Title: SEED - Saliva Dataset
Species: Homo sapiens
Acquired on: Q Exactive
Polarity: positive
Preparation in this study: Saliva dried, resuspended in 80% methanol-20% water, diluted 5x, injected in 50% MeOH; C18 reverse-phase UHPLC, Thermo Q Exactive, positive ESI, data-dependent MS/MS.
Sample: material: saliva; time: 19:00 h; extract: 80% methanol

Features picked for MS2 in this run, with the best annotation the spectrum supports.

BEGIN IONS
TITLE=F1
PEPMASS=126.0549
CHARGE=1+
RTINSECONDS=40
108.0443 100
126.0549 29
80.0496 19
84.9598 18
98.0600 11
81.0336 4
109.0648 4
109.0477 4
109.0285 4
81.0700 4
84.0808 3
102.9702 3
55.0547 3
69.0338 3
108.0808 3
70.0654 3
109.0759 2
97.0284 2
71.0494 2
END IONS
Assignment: Composition C6H8NO2+; not identified further. Likely class: Phenols. May be an in-source fragment. Estimated probability 1.00.
Peak formulas, by exact mass: 126.0549: C6H8NO2+ (precursor) | 108.0443: C6H6NO+ (loss of H2O) | 98.0600: C5H8NO+ (loss of CO) | 81.0336: C5H5O+ (loss of CH3NO) | 80.0496: C5H6N+ (loss of CH2O2)

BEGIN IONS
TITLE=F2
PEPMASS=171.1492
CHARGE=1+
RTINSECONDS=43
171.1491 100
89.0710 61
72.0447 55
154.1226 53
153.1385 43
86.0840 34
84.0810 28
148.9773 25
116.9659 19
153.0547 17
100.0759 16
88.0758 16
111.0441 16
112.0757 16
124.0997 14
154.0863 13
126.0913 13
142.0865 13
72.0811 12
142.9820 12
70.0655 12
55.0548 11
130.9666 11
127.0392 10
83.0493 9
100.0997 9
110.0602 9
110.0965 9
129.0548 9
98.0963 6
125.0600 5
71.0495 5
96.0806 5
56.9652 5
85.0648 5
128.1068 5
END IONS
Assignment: Ion C9H19N2O+, likely [M+H]+ of C9H18N2O; structure open. Estimated probability 0.84.
Peak formulas, by exact mass: 171.1491: C9H19N2O+ (precursor) | 154.1226: C9H16NO+ (loss of NH3) | 153.1385: C9H17N2+ (loss of H2O) | 128.1068: C7H14NO+ (loss of C2H5N) | 126.0913: C7H12NO+ (loss of C2H7N) | 112.0757: C6H10NO+ (loss of C3H9N) | 110.0965: C7H12N+ (loss of C2H7NO) | 100.0759: C5H10NO+ (loss of C4H9N) | 98.0963: C6H12N+ (loss of C3H7NO) | 96.0806: C6H10N+ (loss of C3H9NO) | 89.0710: C3H9N2O+ (loss of C6H10) | 88.0758: C4H10NO+ (loss of C5H9N) | 85.0648: C5H9O+ (loss of C4H10N2) | 84.0810: C5H10N+ (loss of C4H9NO) | 83.0493: C5H7O+ (loss of C4H12N2) | 72.0811: C4H10N+ (loss of C5H9NO) | 72.0447: C3H6NO+ (loss of C6H13N) | 71.0495: C4H7O+ | 70.0655: C4H8N+ | 55.0548: C4H7+
Structure candidates for C9H18N2O [M+H]+, most likely first: N-(4-aminobutyl)-3-methylbut-2-enamide, CC(C)=CC(=O)NCCCCN, p=0.16 | 3-Cyclohexyl-1,1-dimethylurea, CN(C)C(=O)NC1CCCCC1, p=0.04 | other, p=0.80

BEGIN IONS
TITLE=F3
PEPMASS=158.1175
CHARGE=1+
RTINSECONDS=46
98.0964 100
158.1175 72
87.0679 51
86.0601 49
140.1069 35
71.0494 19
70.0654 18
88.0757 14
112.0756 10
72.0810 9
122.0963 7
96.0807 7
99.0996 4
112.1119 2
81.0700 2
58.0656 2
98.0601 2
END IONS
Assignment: Ion C8H16NO2+, likely [M+H]+ of C8H15NO2; structure open. Estimated probability 0.76.
Peak formulas, by exact mass: 158.1175: C8H16NO2+ (precursor) | 140.1069: C8H14NO+ (loss of H2O) | 122.0963: C8H12N+ (loss of 2 H2O) | 112.0756: C6H10NO+ (loss of C2H6O) | 98.0964: C6H12N+ (loss of C2H4O2) | 96.0807: C6H10N+ (loss of C2H6O2) | 88.0757: C4H10NO+ (loss of C4H6O) | 86.0601: C4H8NO+ (loss of C4H8O) | 72.0810: C4H10N+ (loss of C4H6O2) | 71.0494: C4H7O+ (loss of C4H9NO) | 70.0654: C4H8N+ (loss of C4H8O2)

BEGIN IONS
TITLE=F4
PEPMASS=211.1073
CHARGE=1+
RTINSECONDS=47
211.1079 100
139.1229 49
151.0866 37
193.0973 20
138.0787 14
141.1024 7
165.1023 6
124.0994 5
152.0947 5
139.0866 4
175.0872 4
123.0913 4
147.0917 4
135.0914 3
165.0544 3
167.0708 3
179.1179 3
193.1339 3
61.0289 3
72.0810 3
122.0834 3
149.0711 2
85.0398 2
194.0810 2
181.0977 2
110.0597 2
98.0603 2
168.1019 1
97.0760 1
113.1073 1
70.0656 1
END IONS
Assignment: Ion C10H15N2O3+, likely [M+H]+ of C10H14N2O3; structure open. Estimated probability 0.72.
Peak formulas, by exact mass: 211.1079: C10H15N2O3+ (precursor) | 193.0973: C10H13N2O2+ (loss of H2O) | 175.0872: C10H11N2O+ (loss of 2 H2O) | 167.0708: C9H11O3+ (loss of CH4N2) | 165.1023: C9H13N2O+ (loss of CH2O2) | 165.0544: C9H9O3+ (loss of CH6N2) | 151.0866: C8H11N2O+ (loss of C2H4O2) | 149.0711: C8H9N2O+ (loss of C2H6O2) | 147.0917: C9H11N2+ (loss of CH2O2 + H2O) | 141.1024: C7H13N2O+ (loss of C3H2O2) | 139.1229: C8H15N2+ (loss of C2O3) | 139.0866: C7H11N2O+ (loss of C3H4O2) | 138.0787: C7H10N2O+• | 135.0914: C8H11N2+ (loss of C2H4O3) | 123.0913: C7H11N2+ (loss of C3H4O3) | 85.0398: C3H5N2O+ | 72.0810: C4H10N+ | 61.0289: C2H5O2+

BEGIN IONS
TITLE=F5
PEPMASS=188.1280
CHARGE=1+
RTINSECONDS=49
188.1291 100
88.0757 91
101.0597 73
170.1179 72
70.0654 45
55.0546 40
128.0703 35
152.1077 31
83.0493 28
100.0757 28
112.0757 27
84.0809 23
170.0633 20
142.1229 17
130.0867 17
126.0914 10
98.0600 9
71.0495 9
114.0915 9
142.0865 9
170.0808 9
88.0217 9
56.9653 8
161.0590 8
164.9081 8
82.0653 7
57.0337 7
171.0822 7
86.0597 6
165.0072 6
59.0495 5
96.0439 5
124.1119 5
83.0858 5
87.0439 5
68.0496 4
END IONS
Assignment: Ion C9H18NO3+, likely [M+H]+ of C9H17NO3; structure open. Estimated probability 0.82.
Peak formulas, by exact mass: 188.1291: C9H18NO3+ (precursor) | 170.1179: C9H16NO2+ (loss of H2O) | 152.1077: C9H14NO+ (loss of 2 H2O) | 142.1229: C8H16NO+ (loss of CH2O2) | 142.0865: C7H12NO2+ (loss of C2H6O) | 130.0867: C6H12NO2+ (loss of C3H6O) | 128.0703: C6H10NO2+ (loss of C3H8O) | 126.0914: C7H12NO+ (loss of C2H6O2) | 124.1119: C8H14N+ (loss of CH2O2 + H2O) | 114.0915: C6H12NO+ (loss of C3H6O2) | 112.0757: C6H10NO+ (loss of C3H8O2) | 101.0597: C5H9O2+ (loss of C4H9NO) | 100.0757: C5H10NO+ (loss of C4H8O2) | 98.0600: C5H8NO+ (loss of C4H10O2) | 96.0439: C5H6NO+ (loss of C4H12O2) | 88.0757: C4H10NO+ | 87.0439: C4H7O2+ | 86.0597: C4H8NO+ | 84.0809: C5H10N+ | 83.0858: C6H11+ | 83.0493: C5H7O+ | 82.0653: C5H8N+ | 71.0495: C4H7O+ | 70.0654: C4H8N+ | 68.0496: C4H6N+ | 59.0495: C3H7O+ | 57.0337: C3H5O+ | 55.0546: C4H7+

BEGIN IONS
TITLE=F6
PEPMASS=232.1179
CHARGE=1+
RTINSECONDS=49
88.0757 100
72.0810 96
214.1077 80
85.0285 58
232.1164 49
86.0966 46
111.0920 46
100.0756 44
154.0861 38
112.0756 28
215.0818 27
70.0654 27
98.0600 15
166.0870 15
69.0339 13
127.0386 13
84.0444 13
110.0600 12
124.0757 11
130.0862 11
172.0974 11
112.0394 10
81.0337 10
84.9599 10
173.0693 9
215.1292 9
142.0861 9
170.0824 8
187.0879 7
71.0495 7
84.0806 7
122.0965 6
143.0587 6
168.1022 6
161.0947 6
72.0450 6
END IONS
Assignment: Composition C10H18NO5+; not identified further. Estimated probability 0.96.
Peak formulas, by exact mass: 232.1164: C10H18NO5+ (precursor) | 214.1077: C10H16NO4+ (loss of H2O) | 172.0974: C8H14NO3+ (loss of C2H4O2) | 168.1022: C9H14NO2+ (loss of CH2O2 + H2O) | 166.0870: C9H12NO2+ (loss of CH6O3) | 154.0861: C8H12NO2+ (loss of C2H6O3) | 142.0861: C7H12NO2+ (loss of C3H6O3) | 130.0862: C6H12NO2+ | 127.0386: C6H7O3+ | 124.0757: C7H10NO+ | 122.0965: C8H12N+ | 112.0756: C6H10NO+ | 112.0394: C5H6NO2+ | 110.0600: C6H8NO+ | 100.0756: C5H10NO+ | 98.0600: C5H8NO+ | 88.0757: C4H10NO+ | 86.0966: C5H12N+ | 85.0285: C4H5O2+ | 84.0806: C5H10N+ | 84.0444: C4H6NO+ | 81.0337: C5H5O+ | 72.0810: C4H10N+ | 72.0450: C3H6NO+ | 71.0495: C4H7O+ | 70.0654: C4H8N+ | 69.0339: C4H5O+

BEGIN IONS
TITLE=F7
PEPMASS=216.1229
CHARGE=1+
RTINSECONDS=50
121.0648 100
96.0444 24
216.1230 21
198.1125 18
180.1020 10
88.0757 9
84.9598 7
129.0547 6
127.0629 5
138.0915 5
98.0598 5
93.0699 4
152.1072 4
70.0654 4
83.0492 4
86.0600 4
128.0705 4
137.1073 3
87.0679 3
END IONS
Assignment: Ion C10H18NO4+, likely [M+H]+ of C10H17NO4; structure open. Estimated probability 0.81.
Peak formulas, by exact mass: 216.1230: C10H18NO4+ (precursor) | 198.1125: C10H16NO3+ (loss of H2O) | 180.1020: C10H14NO2+ (loss of 2 H2O) | 152.1072: C9H14NO+ (loss of CH2O2 + H2O) | 138.0915: C8H12NO+ (loss of C2H6O3) | 129.0547: C6H9O3+ (loss of C4H9NO) | 121.0648: C8H9O+ (loss of C2H9NO3) | 98.0598: C5H8NO+ | 96.0444: C5H6NO+ | 93.0699: C7H9+ | 88.0757: C4H10NO+

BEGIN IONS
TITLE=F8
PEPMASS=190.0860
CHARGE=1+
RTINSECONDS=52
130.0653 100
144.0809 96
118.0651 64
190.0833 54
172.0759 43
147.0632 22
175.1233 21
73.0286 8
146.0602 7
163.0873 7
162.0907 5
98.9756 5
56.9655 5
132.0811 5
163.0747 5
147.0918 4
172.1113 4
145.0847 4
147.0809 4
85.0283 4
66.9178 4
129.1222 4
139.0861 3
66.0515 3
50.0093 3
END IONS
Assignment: Unassigned.

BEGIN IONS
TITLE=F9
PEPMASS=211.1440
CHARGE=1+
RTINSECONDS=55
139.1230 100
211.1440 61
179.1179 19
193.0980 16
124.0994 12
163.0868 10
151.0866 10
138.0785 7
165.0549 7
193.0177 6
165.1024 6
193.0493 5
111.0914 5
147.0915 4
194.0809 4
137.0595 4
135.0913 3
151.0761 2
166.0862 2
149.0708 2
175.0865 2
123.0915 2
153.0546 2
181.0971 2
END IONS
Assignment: Composition C11H19N2O2+; not identified further. Estimated probability 0.95.
Peak formulas, by exact mass: 211.1440: C11H19N2O2+ (precursor) | 179.1179: C10H15N2O+ (loss of CH4O) | 165.1024: C9H13N2O+ (loss of C2H6O) | 163.0868: C9H11N2O+ (loss of C2H8O) | 151.0866: C8H11N2O+ (loss of C3H8O) | 147.0915: C9H11N2+ (loss of C2H8O2) | 139.1230: C8H15N2+ (loss of C3H4O2) | 111.0914: C6H11N2+

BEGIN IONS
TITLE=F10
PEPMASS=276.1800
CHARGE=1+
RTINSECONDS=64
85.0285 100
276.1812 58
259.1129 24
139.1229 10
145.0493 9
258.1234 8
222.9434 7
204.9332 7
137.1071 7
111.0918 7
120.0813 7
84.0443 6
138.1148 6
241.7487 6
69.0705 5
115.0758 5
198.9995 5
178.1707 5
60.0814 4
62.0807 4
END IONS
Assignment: [M+H]+ of CAR 6:0;O, C13H25NO5 (rule-based lipid annotation).
Peak formulas, by exact mass: 276.1812: C13H26NO5+ (precursor) | 145.0493: C6H9O4+ | 120.0813: C8H10N+ | 115.0758: C6H11O2+ | 85.0285: C4H5O2+ | 84.0443: C4H6NO+ | 69.0705: C5H9+ | 60.0814: C3H10N+

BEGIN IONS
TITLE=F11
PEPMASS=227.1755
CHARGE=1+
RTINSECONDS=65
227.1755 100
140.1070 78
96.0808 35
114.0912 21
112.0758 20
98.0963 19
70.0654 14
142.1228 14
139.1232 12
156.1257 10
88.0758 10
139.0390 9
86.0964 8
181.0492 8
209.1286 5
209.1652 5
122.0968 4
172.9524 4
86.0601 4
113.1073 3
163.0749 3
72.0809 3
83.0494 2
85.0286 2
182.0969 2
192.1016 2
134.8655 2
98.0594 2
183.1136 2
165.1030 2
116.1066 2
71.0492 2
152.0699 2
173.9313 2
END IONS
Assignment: Composition C12H23N2O2+; not identified further. Estimated probability 1.00.
Peak formulas, by exact mass: 227.1755: C12H23N2O2+ (precursor) | 209.1652: C12H21N2O+ (loss of H2O) | 142.1228: C8H16NO+ (loss of C4H7NO) | 140.1070: C8H14NO+ (loss of C4H9NO) | 139.1232: C8H15N2+ (loss of C4H8O2) | 122.0968: C8H12N+ | 114.0912: C6H12NO+ | 112.0758: C6H10NO+ | 98.0963: C6H12N+ | 96.0808: C6H10N+ | 88.0758: C4H10NO+ | 86.0964: C5H12N+ | 86.0601: C4H8NO+ | 70.0654: C4H8N+

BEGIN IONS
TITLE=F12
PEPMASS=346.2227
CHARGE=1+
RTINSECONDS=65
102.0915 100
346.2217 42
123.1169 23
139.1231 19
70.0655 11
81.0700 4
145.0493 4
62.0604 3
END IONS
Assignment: Ion C17H32NO6+, likely [M+H]+ of C17H31NO6; structure open. Estimated probability 0.97.
Peak formulas, by exact mass: 346.2217: C17H32NO6+ (precursor) | 145.0493: C6H9O4+ | 123.1169: C9H15+ | 102.0915: C5H12NO+ | 81.0700: C6H9+ | 70.0655: C4H8N+
Structure candidates for C17H31NO6 [M+H]+, most likely first: CC1(C)CC(OC(=O)CCC(=O)OCCO)CC(C)(C)N1CCO (in silico), p=0.16 | CC1(C)CC(OCCOC(=O)CCC(=O)O)CC(C)(C)N1CCO (in silico), p=0.05 | other, p=0.79
